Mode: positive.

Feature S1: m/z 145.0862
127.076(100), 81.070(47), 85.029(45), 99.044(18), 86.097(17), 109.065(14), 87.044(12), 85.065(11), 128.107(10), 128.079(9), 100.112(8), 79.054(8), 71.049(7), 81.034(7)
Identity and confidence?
Formula C7H12O3 ([M+H]+), rings plus double bonds: 2. No structure assigned. RT 0.6 min.
Peak formulas, by exact mass: 71.049 = C4H7O+ (loss of C3H6O2); 79.054 = C6H7+ (loss of CH6O3); 81.034 = C5H5O+ (loss of C2H8O2); 81.070 = C6H9+ (loss of CH2O2 + H2O); 85.029 = C4H5O2+ (loss of C3H8O); 85.065 = C5H9O+ (loss of C2H4O2); 87.044 = C4H7O2+ (loss of C3H6O); 99.044 = C5H7O2+ (loss of C2H6O); 109.065 = C7H9O+ (loss of 2 H2O); 127.076 = C7H11O2+ (loss of H2O)

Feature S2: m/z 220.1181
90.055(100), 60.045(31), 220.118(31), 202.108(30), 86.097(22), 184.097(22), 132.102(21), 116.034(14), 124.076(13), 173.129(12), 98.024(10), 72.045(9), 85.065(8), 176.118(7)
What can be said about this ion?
Tentative: pantothenic acid (C9H17NO5, [M+H]+), CC(C)(CO)C(O)C(=O)NCCC(=O)O, or a close isomer. (Organic oxygen compounds > Organooxygen compounds). RT 0.6 min.
Peak formulas, by exact mass: 72.045 = C3H6NO+; 85.065 = C5H9O+; 86.097 = C5H12N+; 90.055 = C3H8NO2+; 98.024 = C4H4NO2+; 116.034 = C4H6NO3+; 124.076 = C7H10NO+ (loss of C2H8O4); 184.097 = C9H14NO3+ (loss of 2 H2O); 202.108 = C9H16NO4+ (loss of H2O); 220.118 = precursor

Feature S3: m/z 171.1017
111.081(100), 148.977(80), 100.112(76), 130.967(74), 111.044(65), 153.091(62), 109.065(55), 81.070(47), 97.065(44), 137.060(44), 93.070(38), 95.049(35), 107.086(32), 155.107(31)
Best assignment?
C9H15O3+; most likely C9H14O3 as [M+H]+. No structure assigned. RT 0.8 min.
Candidates for C9H14O3 [M+H]+, with the chance of each: 4-hydroxybut-2-enyl 2-methylbut-2-enoate, CC=C(C)C(=O)OCC=CCO, p=12%; 4-hydroxybut-2-enyl 3-methylbut-2-enoate, CC(C)=CC(=O)OCC=CCO, p=5%; something else, p=83%
Peak formulas, by exact mass: 81.070 = C6H9+ (loss of C3H6O3); 93.070 = C7H9+ (loss of C2H6O3); 95.049 = C6H7O+ (loss of C3H8O2); 97.065 = C6H9O+ (loss of C3H6O2); 107.086 = C8H11+ (loss of CH2O2 + H2O); 109.065 = C7H9O+ (loss of C2H6O2); 111.044 = C6H7O2+ (loss of C3H8O); 111.081 = C7H11O+ (loss of C2H4O2); 137.060 = C8H9O2+ (loss of CH6O); 153.091 = C9H13O2+ (loss of H2O)

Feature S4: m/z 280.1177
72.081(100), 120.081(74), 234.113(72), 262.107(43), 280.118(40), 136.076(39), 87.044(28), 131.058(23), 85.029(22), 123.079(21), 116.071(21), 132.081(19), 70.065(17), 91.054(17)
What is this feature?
The ion is C14H18NO5+. Class: Carboxylic acids and derivatives. RT 0.6 min.
Peak formulas, by exact mass: 70.065 = C4H8N+; 72.081 = C4H10N+; 85.029 = C4H5O2+; 87.044 = C4H7O2+; 91.054 = C7H7+; 116.071 = C5H10NO2+; 120.081 = C8H10N+; 132.081 = C9H10N+; 136.076 = C8H10NO+; 234.113 = C13H16NO3+ (loss of CH2O2); 262.107 = C14H16NO4+ (loss of H2O); 280.118 = precursor

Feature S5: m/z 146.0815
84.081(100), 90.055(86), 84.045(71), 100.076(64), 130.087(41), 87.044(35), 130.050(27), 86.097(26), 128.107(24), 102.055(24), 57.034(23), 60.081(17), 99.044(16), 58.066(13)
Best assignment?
C6H12NO3+; most likely C6H11NO3 as [M+H]+. No structure assigned. Class: Carboxylic acids and derivatives. RT 0.5 min.
Candidates for C6H11NO3 [M+H]+, with the chance of each: N-Propionylalanine, CCC(=O)NC(C)C(=O)O, p=7%; 3-(propanoylamino)propanoic acid, CCC(=O)NCCC(=O)O (in silico), p=5%; something else, p=88%
Peak formulas, by exact mass: 57.034 = C3H5O+ (loss of C3H7NO2); 58.066 = C3H8N+ (loss of C3H4O3); 60.081 = C3H10N+ (loss of C3H2O3); 84.045 = C4H6NO+ (loss of C2H6O2); 84.081 = C5H10N+ (loss of CH2O3); 87.044 = C4H7O2+ (loss of C2H5NO); 90.055 = C3H8NO2+ (loss of C3H4O); 99.044 = C5H7O2+ (loss of CH5NO); 100.076 = C5H10NO+ (loss of CH2O2); 102.055 = C4H8NO2+ (loss of C2H4O); 130.050 = C5H8NO3+ (loss of CH4)

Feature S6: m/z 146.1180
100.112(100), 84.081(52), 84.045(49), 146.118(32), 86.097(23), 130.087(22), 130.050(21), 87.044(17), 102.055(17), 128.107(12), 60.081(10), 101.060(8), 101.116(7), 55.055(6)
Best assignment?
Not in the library, but it fragments like a known compound (CC(O)CNC(C)C(=O)O) offset by -1.9793 = +CH2 -O. Formula C7H15NO2, [M+H]+. Treat the relationship as a lead only. RT 0.8 min.
Peak formulas, by exact mass: 84.045 = C4H6NO+ (loss of C3H10O); 84.081 = C5H10N+ (loss of C2H6O2); 86.097 = C5H12N+ (loss of C2H4O2); 100.112 = C6H14N+ (loss of CH2O2); 102.055 = C4H8NO2+ (loss of C3H8); 128.107 = C7H14NO+ (loss of H2O); 130.087 = C6H12NO2+ (loss of CH4); 146.118 = precursor

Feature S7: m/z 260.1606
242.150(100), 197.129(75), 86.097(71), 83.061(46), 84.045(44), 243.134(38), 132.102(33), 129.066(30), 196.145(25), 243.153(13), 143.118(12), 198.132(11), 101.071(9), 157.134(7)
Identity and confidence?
C11H22N3O4+; most likely C11H21N3O4 as [M+H]+. No structure assigned. Class: Carboxylic acids and derivatives. RT 0.5 min.
Candidates for C11H21N3O4 [M+H]+, with the chance of each: Gln-Ile, CCC(C)C(NC(=O)C(N)CCC(N)=O)C(=O)O, p=10%; Gln-Leu, CC(C)CC(NC(=O)C(N)CCC(N)=O)C(=O)O, p=6%; something else, p=84%
Peak formulas, by exact mass: 83.061 = C4H7N2+; 84.045 = C4H6NO+; 86.097 = C5H12N+; 101.071 = C4H9N2O+; 129.066 = C5H9N2O2+; 132.102 = C6H14NO2+; 143.118 = C7H15N2O+; 157.134 = C8H17N2O+; 196.145 = C10H18N3O+ (loss of CH2O2 + H2O); 197.129 = C10H17N2O2+ (loss of CH5NO2); 242.150 = C11H20N3O3+ (loss of H2O); 243.134 = C11H19N2O4+ (loss of NH3)

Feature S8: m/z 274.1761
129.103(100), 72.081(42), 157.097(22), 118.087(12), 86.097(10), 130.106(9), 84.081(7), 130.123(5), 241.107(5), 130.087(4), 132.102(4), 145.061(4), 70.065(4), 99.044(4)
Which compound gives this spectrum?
C12H24N3O4+; most likely C12H23N3O4 as [M+H]+. No structure assigned. RT 0.8 min.
Candidates for C12H23N3O4 [M+H]+, with the chance of each: Gly-Val-Val, CC(C)C(NC(=O)C(NC(=O)CN)C(C)C)C(=O)O, p=45%; Val-Gly-Val, CC(C)C(N)C(=O)NCC(=O)NC(C(=O)O)C(C)C, p=5%; something else, p=50%
Peak formulas, by exact mass: 70.065 = C4H8N+; 72.081 = C4H10N+; 84.081 = C5H10N+; 86.097 = C5H12N+; 118.087 = C5H12NO2+; 129.103 = C6H13N2O+; 130.087 = C6H12NO2+; 130.123 = C7H16NO+; 132.102 = C6H14NO2+; 145.061 = C5H9N2O3+; 157.097 = C7H13N2O2+

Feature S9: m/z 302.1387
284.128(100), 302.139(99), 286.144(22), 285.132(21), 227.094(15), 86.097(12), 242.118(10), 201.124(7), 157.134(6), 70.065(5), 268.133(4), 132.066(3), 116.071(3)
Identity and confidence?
C17H19NO4, [M+H]+: Oxymorphone or an isomer (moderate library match). CN1CCC23c4c5ccc(O)c4OC2C(=O)CCC3(O)C1C5. Belongs to Benzenoids > Phenanthrenes and derivatives. RT 0.6 min.
Peak formulas, by exact mass: 70.065 = C4H8N+; 227.094 = C14H13NO2+•; 242.118 = C15H16NO2+ (loss of C2H4O2); 284.128 = C17H18NO3+ (loss of H2O); 302.139 = precursor

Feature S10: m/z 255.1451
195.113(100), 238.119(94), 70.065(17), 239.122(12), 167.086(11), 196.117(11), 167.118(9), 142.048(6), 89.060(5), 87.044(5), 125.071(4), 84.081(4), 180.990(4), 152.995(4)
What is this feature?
C11H19N4O3+; most likely C11H18N4O3 as [M+H]+. No structure assigned. RT 0.6 min.
Candidates for C11H18N4O3 [M+H]+, with the chance of each: NC(=O)NCCCC1NC(=O)C2CCCN2C1=O (in silico), p=20%; something else, p=80%
Peak formulas, by exact mass: 70.065 = C4H8N+; 84.081 = C5H10N+; 87.044 = C4H7O2+; 125.071 = C6H9N2O+; 167.118 = C9H15N2O+ (loss of C2H4N2O2); 195.113 = C10H15N2O2+ (loss of CH4N2O); 238.119 = C11H16N3O3+ (loss of NH3)

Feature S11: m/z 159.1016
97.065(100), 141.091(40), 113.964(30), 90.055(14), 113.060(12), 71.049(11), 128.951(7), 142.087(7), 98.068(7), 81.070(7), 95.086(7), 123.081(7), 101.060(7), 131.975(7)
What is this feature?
C8H15O3+; most likely C8H14O3 as [M+H]+. No structure assigned. RT 0.7 min.
Peak formulas, by exact mass: 71.049 = C4H7O+ (loss of C4H8O2); 81.070 = C6H9+ (loss of C2H6O3); 95.086 = C7H11+ (loss of CH2O2 + H2O); 97.065 = C6H9O+ (loss of C2H6O2); 101.060 = C5H9O2+ (loss of C3H6O); 113.060 = C6H9O2+ (loss of C2H6O); 123.081 = C8H11O+ (loss of 2 H2O); 141.091 = C8H13O2+ (loss of H2O)

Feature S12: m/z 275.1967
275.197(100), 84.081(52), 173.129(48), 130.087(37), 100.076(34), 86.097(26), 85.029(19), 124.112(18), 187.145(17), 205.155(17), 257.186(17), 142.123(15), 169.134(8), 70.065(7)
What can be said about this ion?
C13H27N2O4+; most likely C13H26N2O4 as [M+H]+. No structure assigned. Class: Carboxylic acids and derivatives. RT 0.5 min.
Peak formulas, by exact mass: 70.065 = C4H8N+; 84.081 = C5H10N+; 85.029 = C4H5O2+; 86.097 = C5H12N+; 100.076 = C5H10NO+; 124.112 = C8H14N+; 130.087 = C6H12NO2+; 142.123 = C8H16NO+; 169.134 = C9H17N2O+; 173.129 = C8H17N2O2+; 187.145 = C9H19N2O2+ (loss of C4H8O2); 205.155 = C9H21N2O3+ (loss of C4H6O); 257.186 = C13H25N2O3+ (loss of H2O); 275.197 = precursor

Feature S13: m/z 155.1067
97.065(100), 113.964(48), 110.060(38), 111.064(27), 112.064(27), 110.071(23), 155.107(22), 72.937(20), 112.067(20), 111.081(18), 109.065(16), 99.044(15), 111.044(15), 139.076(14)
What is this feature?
C9H15O2+; most likely C9H14O2 as [M+H]+. No structure assigned. RT 0.8 min.
Peak formulas, by exact mass: 97.065 = C6H9O+ (loss of C3H6O); 99.044 = C5H7O2+ (loss of C4H8); 109.065 = C7H9O+ (loss of C2H6O); 111.044 = C6H7O2+ (loss of C3H8); 111.081 = C7H11O+ (loss of C2H4O); 139.076 = C8H11O2+ (loss of CH4); 155.107 = precursor

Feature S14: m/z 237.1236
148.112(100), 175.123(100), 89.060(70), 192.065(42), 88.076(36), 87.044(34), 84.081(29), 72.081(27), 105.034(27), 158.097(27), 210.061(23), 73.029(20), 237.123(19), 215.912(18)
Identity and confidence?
Ion formula probably C12H17N2O3+. RT 0.8 min.
Peak formulas, by exact mass: 72.081 = C4H10N+; 73.029 = C3H5O2+; 84.081 = C5H10N+; 87.044 = C4H7O2+; 88.076 = C4H10NO+; 105.034 = C7H5O+; 148.112 = C10H14N+ (loss of C2H3NO3); 158.097 = C11H12N+ (loss of CH5NO3); 175.123 = C11H15N2+ (loss of CH2O3); 192.065 = C10H10NO3+ (loss of C2H7N); 237.123 = precursor

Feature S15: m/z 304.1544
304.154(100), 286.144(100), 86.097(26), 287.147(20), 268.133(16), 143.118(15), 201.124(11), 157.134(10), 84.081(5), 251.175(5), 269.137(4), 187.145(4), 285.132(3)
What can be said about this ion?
C17H22NO4+; most likely C17H21NO4 as [M+H]+. No structure assigned. RT 0.5 min.
Candidates for C17H21NO4 [M+H]+, with the chance of each: Hydromorphinol, CN1CCC23c4c5ccc(O)c4OC2C(O)CCC3(O)C1C5, p=22%; nor-6-Oxycodol, COc1ccc2c3c1OC1C(O)CCC4(O)C(C2)NCCC314, p=4%; something else, p=74%
Peak formulas, by exact mass: 84.081 = C5H10N+; 86.097 = C5H12N+; 268.133 = C17H18NO2+ (loss of 2 H2O); 286.144 = C17H20NO3+ (loss of H2O); 304.154 = precursor

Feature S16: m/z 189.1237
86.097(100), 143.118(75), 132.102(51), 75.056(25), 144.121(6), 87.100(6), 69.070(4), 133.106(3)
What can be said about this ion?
C8H17N2O3+; most likely C8H16N2O3 as [M+H]+. No structure assigned. Class: Carboxylic acids and derivatives. RT 0.5 min.
Candidates for C8H16N2O3 [M+H]+, with the chance of each: Gly-Ile, CCC(C)C(NC(=O)CN)C(=O)O, p=15%; Gly-Leu, CC(C)CC(NC(=O)CN)C(=O)O, p=12%; something else, p=73%
Peak formulas, by exact mass: 69.070 = C5H9+; 75.056 = C2H7N2O+; 86.097 = C5H12N+; 132.102 = C6H14NO2+ (loss of C2H3NO); 143.118 = C7H15N2O+ (loss of CH2O2)

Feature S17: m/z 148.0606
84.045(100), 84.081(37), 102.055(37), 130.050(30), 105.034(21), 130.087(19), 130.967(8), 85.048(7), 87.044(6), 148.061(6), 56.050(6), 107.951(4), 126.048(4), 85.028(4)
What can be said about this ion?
[M+H]+ of C5H9NO4: glutamic acid, NC(CCC(=O)O)C(=O)O. Class: Carboxylic acids and derivatives. RT 0.8 min.
Candidates for C5H9NO4 [M+H]+, with the chance of each: glutamic acid, NC(CCC(=O)O)C(=O)O, p=96%; something else, p=4%
Peak formulas, by exact mass: 56.050 = C3H6N+ (loss of C2H4O4); 84.045 = C4H6NO+ (loss of CH2O2 + H2O); 87.044 = C4H7O2+ (loss of CH3NO2); 102.055 = C4H8NO2+ (loss of CH2O2); 130.050 = C5H8NO3+ (loss of H2O); 148.061 = precursor

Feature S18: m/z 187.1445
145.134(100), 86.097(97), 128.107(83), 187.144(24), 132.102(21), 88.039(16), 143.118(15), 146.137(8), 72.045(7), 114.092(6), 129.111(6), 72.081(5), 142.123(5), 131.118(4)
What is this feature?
[M+H]+, C9H18N2O2, CC(=O)NCCCCCNC(C)=O, N-(5-acetamidopentyl)acetamide [level 2]. (Organic acids and derivatives > Carboxylic acids and derivatives). RT 0.7 min.
Peak formulas, by exact mass: 72.045 = C3H6NO+; 72.081 = C4H10N+; 86.097 = C5H12N+; 114.092 = C6H12NO+ (piece *CCCCNC(C)=O); 128.107 = C7H14NO+ (piece *CCCCCNC(C)=O); 131.118 = C6H15N2O+ (loss of C3H4O); 145.134 = C7H17N2O+ (loss of C2H2O); 187.144 = precursor

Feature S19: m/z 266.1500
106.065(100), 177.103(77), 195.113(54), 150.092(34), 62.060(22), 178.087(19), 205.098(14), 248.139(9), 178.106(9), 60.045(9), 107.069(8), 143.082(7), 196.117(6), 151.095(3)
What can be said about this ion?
C13H20N3O3+; most likely C13H19N3O3 as [M+H]+. No structure assigned. RT 0.6 min.
Peak formulas, by exact mass: 60.045 = C2H6NO+; 62.060 = C2H8NO+; 106.065 = C7H8N+; 143.082 = C6H11N2O2+; 150.092 = C9H12NO+; 177.103 = C10H13N2O+ (loss of C3H7NO2); 178.087 = C10H12NO2+ (loss of C3H8N2O); 195.113 = C10H15N2O2+ (loss of C3H5NO); 205.098 = C11H13N2O2+ (loss of C2H7NO); 248.139 = C13H18N3O2+ (loss of H2O)

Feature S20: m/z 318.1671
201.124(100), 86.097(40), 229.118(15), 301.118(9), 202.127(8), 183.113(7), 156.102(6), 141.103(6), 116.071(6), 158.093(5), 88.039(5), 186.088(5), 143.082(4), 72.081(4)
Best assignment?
C13H24N3O6+; most likely C13H23N3O6 as [M+H]+. No structure assigned. Class: Polypeptides. RT 0.7 min.
Candidates for C13H23N3O6 [M+H]+, with the chance of each: Asp-Leu-Ala, CC(C)CC(NC(=O)C(N)CC(=O)O)C(=O)NC(C)C(=O)O, p=12%; Asp-Ile-Ala, CCC(C)C(NC(=O)C(N)CC(=O)O)C(=O)NC(C)C(=O)O, p=7%; something else, p=81%
Peak formulas, by exact mass: 86.097 = C5H12N+; 88.039 = C3H6NO2+; 116.071 = C5H10NO2+; 141.103 = C7H13N2O+; 143.082 = C6H11N2O2+; 156.102 = C8H14NO2+; 158.093 = C6H12N3O2+; 183.113 = C9H15N2O2+; 186.088 = C7H12N3O3+; 201.124 = C9H17N2O3+; 229.118 = C10H17N2O4+ (loss of C3H7NO2)

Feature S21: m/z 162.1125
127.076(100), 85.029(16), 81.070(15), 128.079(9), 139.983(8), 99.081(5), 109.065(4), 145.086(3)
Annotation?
C7H16NO3+; most likely C7H12O3 as [M+NH4]+. No structure assigned. RT 0.6 min.
Peak formulas, by exact mass: 81.070 = C6H9+ (loss of CH7NO3); 85.029 = C4H5O2+ (loss of C3H11NO); 99.081 = C6H11O+ (loss of CH5NO2); 109.065 = C7H9O+ (loss of 2 H2O + NH3); 127.076 = C7H11O2+ (loss of H2O + NH3)

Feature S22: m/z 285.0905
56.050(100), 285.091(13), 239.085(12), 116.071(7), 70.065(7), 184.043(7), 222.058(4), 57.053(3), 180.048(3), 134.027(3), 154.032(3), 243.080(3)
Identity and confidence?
C12H17N2O4S+; most likely C12H16N2O4S as [M+H]+. No structure assigned. Class: Carboxylic acids and derivatives. RT 0.6 min.
Candidates for C12H16N2O4S [M+H]+, with the chance of each: CC(=O)Nc1ccc(O)c(SCCC(N)C(=O)O)c1 (in silico), p=22%; something else, p=78%
Peak formulas, by exact mass: 56.050 = C3H6N+; 70.065 = C4H8N+; 116.071 = C5H10NO2+; 184.043 = C8H10NO2S+; 239.085 = C11H15N2O2S+ (loss of CH2O2); 285.091 = precursor

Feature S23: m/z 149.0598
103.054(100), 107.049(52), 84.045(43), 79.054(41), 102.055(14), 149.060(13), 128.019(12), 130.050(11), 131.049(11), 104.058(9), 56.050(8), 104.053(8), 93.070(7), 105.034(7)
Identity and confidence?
C9H9O2+; most likely C9H8O2 as [M+H]+. No structure assigned. RT 0.5 min.
Peak formulas, by exact mass: 79.054 = C6H7+ (loss of C3H2O2); 93.070 = C7H9+ (loss of C2O2); 103.054 = C8H7+ (loss of CH2O2); 105.034 = C7H5O+ (loss of C2H4O); 107.049 = C7H7O+ (loss of C2H2O); 131.049 = C9H7O+ (loss of H2O); 149.060 = precursor

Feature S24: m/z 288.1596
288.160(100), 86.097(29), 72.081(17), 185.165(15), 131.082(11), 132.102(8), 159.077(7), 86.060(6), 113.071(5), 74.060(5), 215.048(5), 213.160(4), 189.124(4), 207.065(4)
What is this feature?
The ion is C17H22NO3+. RT 0.7 min.
Peak formulas, by exact mass: 72.081 = C4H10N+; 74.060 = C3H8NO+; 86.060 = C4H8NO+; 86.097 = C5H12N+; 132.102 = C6H14NO2+; 288.160 = precursor

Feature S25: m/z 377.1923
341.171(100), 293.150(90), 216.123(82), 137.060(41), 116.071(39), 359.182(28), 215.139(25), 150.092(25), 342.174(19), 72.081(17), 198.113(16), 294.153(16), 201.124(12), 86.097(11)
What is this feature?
C16H29N2O8+; most likely C16H28N2O8 as [M+H]+. No structure assigned. Class: Carboxylic acids and derivatives. RT 0.6 min.
Candidates for C16H28N2O8 [M+H]+, with the chance of each: CC(C)C(NCC(=O)C(O)C(O)C(O)CO)C(=O)N1CCCC1C(=O)O (in silico), p=9%; CC(C)C(NCC1(O)OC(CO)C(O)C1O)C(=O)N1CCCC1C(=O)O (in silico), p=5%; something else, p=86%
Peak formulas, by exact mass: 72.081 = C4H10N+; 86.097 = C5H12N+; 116.071 = C5H10NO2+; 137.060 = C8H9O2+; 150.092 = C9H12NO+; 198.113 = C10H16NO3+; 201.124 = C9H17N2O3+; 215.139 = C10H19N2O3+; 216.123 = C10H18NO4+; 293.150 = C15H21N2O4+ (loss of CH8O4); 341.171 = C16H25N2O6+ (loss of 2 H2O); 359.182 = C16H27N2O7+ (loss of H2O)

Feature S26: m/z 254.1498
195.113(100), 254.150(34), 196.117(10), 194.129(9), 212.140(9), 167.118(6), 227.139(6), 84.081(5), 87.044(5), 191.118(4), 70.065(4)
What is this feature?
The ion is C12H20N3O3+. Class: Carboxylic acids and derivatives. RT 0.7 min.
Peak formulas, by exact mass: 70.065 = C4H8N+; 84.081 = C5H10N+; 87.044 = C4H7O2+; 167.118 = C9H15N2O+ (loss of C3H5NO2); 191.118 = C11H15N2O+ (loss of CH5NO2); 194.129 = C10H16N3O+ (loss of C2H4O2); 195.113 = C10H15N2O2+ (loss of C2H5NO); 212.140 = C10H18N3O2+ (loss of C2H2O); 227.139 = C11H19N2O3+ (loss of HCN); 254.150 = precursor

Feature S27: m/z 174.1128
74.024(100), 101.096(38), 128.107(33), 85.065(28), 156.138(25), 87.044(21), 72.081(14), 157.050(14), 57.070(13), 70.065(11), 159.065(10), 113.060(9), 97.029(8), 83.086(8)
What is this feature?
C8H16NO3+; most likely C8H15NO3 as [M+H]+. No structure assigned. Class: Carboxylic acids and derivatives. RT 0.6 min.
Candidates for C8H15NO3 [M+H]+, with the chance of each: 2-amino-4-oxooctanoic acid, CCCCC(=O)CC(N)C(=O)O, p=13%; CC(C)CC(=O)CC(N)C(=O)O (in silico), p=5%; something else, p=82%
Peak formulas, by exact mass: 57.070 = C4H9+; 70.065 = C4H8N+; 72.081 = C4H10N+; 74.024 = C2H4NO2+; 83.086 = C6H11+ (loss of C2H5NO3); 85.065 = C5H9O+ (loss of C3H7NO2); 87.044 = C4H7O2+ (loss of C4H9NO); 97.029 = C5H5O2+ (loss of C3H11NO); 101.096 = C6H13O+ (loss of C2H3NO2); 113.060 = C6H9O2+ (loss of C2H7NO); 128.107 = C7H14NO+ (loss of CH2O2)

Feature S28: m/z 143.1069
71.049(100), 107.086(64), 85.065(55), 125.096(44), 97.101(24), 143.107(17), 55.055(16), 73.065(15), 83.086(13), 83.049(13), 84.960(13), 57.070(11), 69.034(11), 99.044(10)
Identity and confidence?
The ion is C8H15O2+. RT 0.9 min.
Peak formulas, by exact mass: 55.055 = C4H7+ (loss of C4H8O2); 57.070 = C4H9+ (loss of C4H6O2); 69.034 = C4H5O+ (loss of C4H10O); 71.049 = C4H7O+ (loss of C4H8O); 73.065 = C4H9O+ (loss of C4H6O); 83.049 = C5H7O+ (loss of C3H8O); 83.086 = C6H11+ (loss of C2H4O2); 85.065 = C5H9O+ (loss of C3H6O); 97.101 = C7H13+ (loss of CH2O2); 99.044 = C5H7O2+ (loss of C3H8); 107.086 = C8H11+ (loss of 2 H2O); 125.096 = C8H13O+ (loss of H2O); 143.107 = precursor

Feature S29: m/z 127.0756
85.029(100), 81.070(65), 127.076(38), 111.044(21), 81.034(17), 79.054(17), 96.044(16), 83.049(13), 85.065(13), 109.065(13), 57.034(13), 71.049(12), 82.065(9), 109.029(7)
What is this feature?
The ion is C7H11O2+. RT 0.6 min.
Peak formulas, by exact mass: 57.034 = C3H5O+ (loss of C4H6O); 71.049 = C4H7O+ (loss of C3H4O); 79.054 = C6H7+ (loss of CH4O2); 81.034 = C5H5O+ (loss of C2H6O); 81.070 = C6H9+ (loss of CH2O2); 83.049 = C5H7O+ (loss of C2H4O); 85.029 = C4H5O2+ (loss of C3H6); 85.065 = C5H9O+ (loss of C2H2O); 109.065 = C7H9O+ (loss of H2O); 111.044 = C6H7O2+ (loss of CH4); 127.076 = precursor

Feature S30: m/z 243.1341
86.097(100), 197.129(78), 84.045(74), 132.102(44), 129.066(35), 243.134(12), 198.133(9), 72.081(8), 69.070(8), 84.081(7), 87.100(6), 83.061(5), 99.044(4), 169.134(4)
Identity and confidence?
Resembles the [M+H]+ spectrum of Pyroglutamylvaline (CC(C)C(NC(=O)C1CCC(=O)N1)C(=O)O, m/z 229.1183); the precursor differs by +CH2. So [M+H]+ of C11H18N2O4. Suggests one more CH2 (methylated form or homolog). The link is tentative. RT 0.6 min.
Peak formulas, by exact mass: 69.070 = C5H9+; 72.081 = C4H10N+; 84.045 = C4H6NO+; 84.081 = C5H10N+; 86.097 = C5H12N+; 129.066 = C5H9N2O2+; 132.102 = C6H14NO2+; 169.134 = C9H17N2O+ (loss of C2H2O3); 197.129 = C10H17N2O2+ (loss of CH2O2); 243.134 = precursor

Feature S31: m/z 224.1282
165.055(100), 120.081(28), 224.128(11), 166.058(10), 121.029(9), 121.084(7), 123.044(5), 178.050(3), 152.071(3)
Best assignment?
The ion is C12H18NO3+. RT 0.6 min.
Peak formulas, by exact mass: 120.081 = C8H10N+; 121.029 = C7H5O2+; 123.044 = C7H7O2+; 165.055 = C9H9O3+ (loss of C3H9N); 224.128 = precursor

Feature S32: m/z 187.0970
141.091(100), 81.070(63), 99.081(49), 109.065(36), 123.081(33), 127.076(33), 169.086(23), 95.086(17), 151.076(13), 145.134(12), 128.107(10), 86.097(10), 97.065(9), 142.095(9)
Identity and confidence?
The ion is C9H15O4+. RT 0.9 min.
Peak formulas, by exact mass: 81.070 = C6H9+; 95.086 = C7H11+ (loss of C2H4O4); 97.065 = C6H9O+ (loss of C3H6O3); 99.081 = C6H11O+ (loss of C3H4O3); 109.065 = C7H9O+ (loss of C2H6O3); 123.081 = C8H11O+ (loss of CH2O2 + H2O); 127.076 = C7H11O2+ (loss of C2H4O2); 141.091 = C8H13O2+ (loss of CH2O2); 151.076 = C9H11O2+ (loss of 2 H2O); 169.086 = C9H13O3+ (loss of H2O)

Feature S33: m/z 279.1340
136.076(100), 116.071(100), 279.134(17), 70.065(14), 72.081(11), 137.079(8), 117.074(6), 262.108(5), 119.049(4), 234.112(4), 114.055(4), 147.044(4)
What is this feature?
Level 2: tyrosyl-proline | C14H18N2O4 | [M+H]+ | c1cc(CC(N)C(=O)N2CCCC2C(=O)O)ccc1O. Belongs to Organic acids and derivatives > Carboxylic acids and derivatives. RT 0.6 min.
Peak formulas, by exact mass: 70.065 = C4H8N+ pyrrolinium (proline/pyrrolidine immonium); 72.081 = C4H10N+; 114.055 = C5H8NO2+ (piece *N1CCCC1C(=O)O); 116.071 = C5H10NO2+ (piece *N1CCCC1C(=O)O); 119.049 = C8H7O+; 136.076 = C8H10NO+ tyrosine immonium; 147.044 = C9H7O2+; 234.112 = C13H16NO3+ (loss of CH3NO); 262.108 = C14H16NO4+ (loss of NH3); 279.134 = precursor

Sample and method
Source: Homo sapiens
Acquired on: Q Exactive
Study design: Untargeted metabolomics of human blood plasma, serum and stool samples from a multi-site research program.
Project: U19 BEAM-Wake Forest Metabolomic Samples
